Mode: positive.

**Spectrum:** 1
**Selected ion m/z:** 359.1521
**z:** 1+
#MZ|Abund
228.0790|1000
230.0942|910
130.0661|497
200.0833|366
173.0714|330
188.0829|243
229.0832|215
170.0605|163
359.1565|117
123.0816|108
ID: Likely formula C21H18N4O2 ([M+H]+, ion C21H19N4O2+). Class: Diazanaphthalenes. (p = 0.95). It comes off at 3.8 min.
Chance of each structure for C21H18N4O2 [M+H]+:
Fumiquinazoline F, CC1N=C(O)C(Cc2c[nH]c3ccccc23)n2c1nc1ccccc1c2=O: 0.30
CC1C(=O)NC(Cc2c[nH]c3ccccc23)c2nc3ccccc3c(=O)n21: 0.05
CC1NC(=O)C(Cn2ccc3ccccc32)n2c1nc1ccccc1c2=O: 0.04
CN1Cc2nc3ccccc3c(=O)n2C(Cc2c[nH]c3ccccc23)C1=O (in silico): 0.03
something else: 0.58
Peaks:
359.1565 C21H19N4O2+ (precursor)
230.0942 C12H12N3O2+
228.0790 C12H10N3O2+
200.0833 C11H10N3O+
188.0829 C10H10N3O+
173.0714 C10H9N2O+
170.0605 C11H8NO+
130.0661 C9H8N+
123.0816 C8H11O+

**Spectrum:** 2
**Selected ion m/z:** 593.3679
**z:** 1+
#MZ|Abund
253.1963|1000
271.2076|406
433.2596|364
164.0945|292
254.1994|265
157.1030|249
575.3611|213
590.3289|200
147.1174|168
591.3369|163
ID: Likely formula C33H52O9 ([M+H]+, ion C33H53O9+). Class: Steroids and steroid derivatives. (p = 0.95). It comes off at 4.1 min.
Peaks:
575.3611 C33H51O8+
433.2596 C25H37O6+
271.2076 C19H27O+
253.1963 C19H25+
157.1030 C12H13+
147.1174 C11H15+

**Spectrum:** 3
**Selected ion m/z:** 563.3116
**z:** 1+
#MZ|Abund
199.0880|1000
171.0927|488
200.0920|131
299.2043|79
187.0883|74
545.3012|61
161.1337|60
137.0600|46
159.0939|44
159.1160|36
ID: Level 3: C33H42N2O6 | [M+H]+ | Teraspiridole A or isomer | CC(=O)OC1CC2C(C)(C)OC(=O)C=CC2(C)C2CCC3(C)OC4(CC3C12C)c1ccccc1N1C(=O)C(C)NC14. Class: Organoheterocyclic compounds > Naphthofurans. It comes off at 4.5 min.
Peaks:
545.3012 C33H41N2O5+
299.2043 C20H27O2+
199.0880 C12H11N2O+
187.0883 C11H11N2O+
171.0927 C11H11N2+
161.1337 C12H17+
159.0939 C10H11N2+

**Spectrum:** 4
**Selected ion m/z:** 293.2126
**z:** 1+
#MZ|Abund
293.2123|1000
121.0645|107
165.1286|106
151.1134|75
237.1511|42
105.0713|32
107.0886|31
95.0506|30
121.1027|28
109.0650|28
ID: Ion formula C18H29O3+; adduct and structure open. (p = 0.99). It comes off at 4.9 min.
Peaks:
293.2123 C18H29O3+ (precursor)
237.1511 C14H21O3+
165.1286 C11H17O+
151.1134 C10H15O+
121.1027 C9H13+
121.0645 C8H9O+
109.0650 C7H9O+
105.0713 C8H9+
95.0506 C6H7O+

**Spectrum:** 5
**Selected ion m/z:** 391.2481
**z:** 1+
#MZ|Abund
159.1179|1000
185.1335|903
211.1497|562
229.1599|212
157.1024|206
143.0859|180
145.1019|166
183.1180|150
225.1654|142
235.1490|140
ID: C23H34O5, seen as [M+H]+. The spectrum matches Mevastatin, CCC(C)C(=O)OC1CCC=C2C=CC(C)C(CCC3CC(O)CC(=O)O3)C21 (MSI level 2). (Lactones). It comes off at 4.9 min.
Peaks:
229.1599 C16H21O+
225.1654 C17H21+
211.1497 C16H19+
185.1335 C14H17+
183.1180 C14H15+
159.1179 C12H15+
157.1024 C12H13+
145.1019 C11H13+
143.0859 C11H11+

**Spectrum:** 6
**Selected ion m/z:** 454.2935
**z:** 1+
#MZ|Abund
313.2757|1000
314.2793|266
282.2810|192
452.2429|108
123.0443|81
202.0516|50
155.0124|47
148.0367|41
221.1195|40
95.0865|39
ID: LPE 16:0, C21H44NO7P, [M+H]+; lysophosphatidylethanolamine by its class-specific fragments. It comes off at 5.0 min.
Peaks:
313.2757 C19H37O3+
282.2810 C18H36NO+
155.0124 C3H8O5P+

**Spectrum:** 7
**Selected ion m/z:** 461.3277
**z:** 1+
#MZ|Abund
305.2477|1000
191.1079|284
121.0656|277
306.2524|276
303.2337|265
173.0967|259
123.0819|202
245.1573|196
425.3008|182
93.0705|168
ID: Ion formula probably C28H45O5+. (p = 0.80). It comes off at 5.5 min.
Peaks:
305.2477 C20H33O2+
303.2337 C20H31O2+
245.1573 C16H21O2+
191.1079 C12H15O2+
173.0967 C12H13O+
123.0819 C8H11O+
121.0656 C8H9O+
93.0705 C7H9+

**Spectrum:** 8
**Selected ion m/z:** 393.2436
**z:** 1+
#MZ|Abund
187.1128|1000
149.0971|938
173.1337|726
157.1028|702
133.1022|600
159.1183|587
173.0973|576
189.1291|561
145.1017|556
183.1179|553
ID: Level 4: C26H33O3+. It comes off at 5.5 min.
Peaks:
189.1291 C13H17O+
187.1128 C13H15O+
183.1179 C14H15+
173.1337 C13H17+
173.0973 C12H13O+
159.1183 C12H15+
157.1028 C12H13+
149.0971 C10H13O+
145.1017 C11H13+
133.1022 C10H13+

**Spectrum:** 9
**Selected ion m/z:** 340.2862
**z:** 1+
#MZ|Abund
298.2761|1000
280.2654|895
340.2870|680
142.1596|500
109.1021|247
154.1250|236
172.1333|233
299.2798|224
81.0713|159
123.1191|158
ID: Likely formula C20H37NO3 ([M+H]+, ion C20H38NO3+). Class: Fatty Acyls. (p = 0.77). It comes off at 5.6 min.
Peaks:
340.2870 C20H38NO3+ (precursor)
298.2761 C18H36NO2+
280.2654 C18H34NO+
172.1333 C9H18NO2+
154.1250 C9H16NO+
142.1596 C9H20N+
109.1021 C8H13+
81.0713 C6H9+

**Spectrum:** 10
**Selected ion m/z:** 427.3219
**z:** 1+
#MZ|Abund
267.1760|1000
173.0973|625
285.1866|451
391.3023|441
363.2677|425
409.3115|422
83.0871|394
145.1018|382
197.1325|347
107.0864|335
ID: Ion formula C28H43O3+; adduct and structure open. Class: Steroids and steroid derivatives. (p = 0.99). It comes off at 5.8 min.
Peaks:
409.3115 C28H41O2+
391.3023 C28H39O+
285.1866 C19H25O2+
267.1760 C19H23O+
197.1325 C15H17+
173.0973 C12H13O+
145.1018 C11H13+
107.0864 C8H11+
83.0871 C6H11+

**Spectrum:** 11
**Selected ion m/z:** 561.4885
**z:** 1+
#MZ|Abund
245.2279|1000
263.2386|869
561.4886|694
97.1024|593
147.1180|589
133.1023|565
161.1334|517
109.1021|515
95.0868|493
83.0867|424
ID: Ion formula C36H65O4+; adduct and structure open. Class: Fatty Acyls. (p = 1.00). It comes off at 6.0 min.
Peaks:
561.4886 C36H65O4+ (precursor)
263.2386 C18H31O+
245.2279 C18H29+
161.1334 C12H17+
147.1180 C11H15+
133.1023 C10H13+
109.1021 C8H13+
97.1024 C7H13+
95.0868 C7H11+
83.0867 C6H11+

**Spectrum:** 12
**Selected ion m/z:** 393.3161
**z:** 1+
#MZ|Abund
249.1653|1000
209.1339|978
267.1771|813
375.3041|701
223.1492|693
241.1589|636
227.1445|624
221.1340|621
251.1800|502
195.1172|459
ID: Ion formula C28H41O+; adduct and structure open. (p = 1.00). It comes off at 6.2 min.
Peaks:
267.1771 C19H23O+
251.1800 C19H23+
249.1653 C19H21+
241.1589 C17H21O+
227.1445 C16H19O+
223.1492 C17H19+
221.1340 C17H17+
209.1339 C16H17+
195.1172 C15H15+

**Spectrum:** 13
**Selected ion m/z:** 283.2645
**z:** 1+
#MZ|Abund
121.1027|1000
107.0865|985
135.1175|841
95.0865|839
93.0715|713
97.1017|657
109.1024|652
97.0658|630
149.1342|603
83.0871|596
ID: Likely formula C18H34O2 ([M+H]+, ion C18H35O2+). (p = 0.84). It comes off at 6.3 min.
Peaks:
149.1342 C11H17+
135.1175 C10H15+
121.1027 C9H13+
109.1024 C8H13+
107.0865 C8H11+
97.1017 C7H13+
97.0658 C6H9O+
95.0865 C7H11+
93.0715 C7H9+
83.0871 C6H11+

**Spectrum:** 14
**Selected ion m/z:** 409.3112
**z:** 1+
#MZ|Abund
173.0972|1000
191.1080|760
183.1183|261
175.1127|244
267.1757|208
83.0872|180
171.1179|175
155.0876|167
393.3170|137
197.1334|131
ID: Ion formula C28H41O2+; adduct and structure open. Class: Steroids and steroid derivatives. (p = 0.99). It comes off at 6.3 min.
Peaks:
267.1757 C19H23O+
197.1334 C15H17+
191.1080 C12H15O2+
183.1183 C14H15+
175.1127 C12H15O+
173.0972 C12H13O+
171.1179 C13H15+
155.0876 C12H11+
83.0872 C6H11+

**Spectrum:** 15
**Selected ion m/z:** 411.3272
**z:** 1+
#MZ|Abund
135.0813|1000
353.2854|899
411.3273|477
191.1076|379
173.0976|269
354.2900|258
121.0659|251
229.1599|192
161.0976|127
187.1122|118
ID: Likely formula C28H42O2 ([M+H]+, ion C28H43O2+). (p = 0.70). It comes off at 6.5 min.
Peaks:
411.3273 C28H43O2+ (precursor)
353.2854 C25H37O+
229.1599 C16H21O+
191.1076 C12H15O2+
187.1122 C13H15O+
173.0976 C12H13O+
161.0976 C11H13O+
135.0813 C9H11O+
121.0659 C8H9O+

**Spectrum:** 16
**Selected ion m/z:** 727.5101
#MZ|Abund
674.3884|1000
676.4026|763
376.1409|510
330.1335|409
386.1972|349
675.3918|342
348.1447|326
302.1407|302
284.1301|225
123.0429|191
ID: Unknown. It comes off at 6.7 min.

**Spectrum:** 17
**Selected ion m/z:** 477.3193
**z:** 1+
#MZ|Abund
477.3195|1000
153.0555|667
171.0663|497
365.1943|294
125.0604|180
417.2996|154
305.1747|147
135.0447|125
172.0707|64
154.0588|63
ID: Likely formula C26H46O6 ([M+Na]+, ion C26H46NaO6+). (p = 0.90). It comes off at 6.7 min.
Chance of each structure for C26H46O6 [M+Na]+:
CCCCC(CC)COC(=O)C1CCC(OC(C)=O)CC1C(=O)OCC(CC)CCCC (in silico): 0.06
CCCCC(CC)COC(=O)C1CC(OC(C)=O)CC(C(=O)OCC(CC)CCCC)C1 (in silico): 0.04
something else: 0.90
Peaks:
477.3195 C26H46NaO6+ (precursor)
417.2996 C24H42NaO4+
365.1943 C18H30NaO6+
305.1747 C16H26NaO4+
171.0663 C8H11O4+
153.0555 C8H9O3+
135.0447 C8H7O2+
125.0604 C7H9O2+

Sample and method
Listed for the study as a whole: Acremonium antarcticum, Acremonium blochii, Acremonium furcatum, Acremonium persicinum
Instrument: impact HD
Preparation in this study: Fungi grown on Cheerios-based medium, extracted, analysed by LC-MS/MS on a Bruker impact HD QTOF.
Medium: Cheerios-based medium
Method: LC-MS/MS, Bruker impact HD
Project: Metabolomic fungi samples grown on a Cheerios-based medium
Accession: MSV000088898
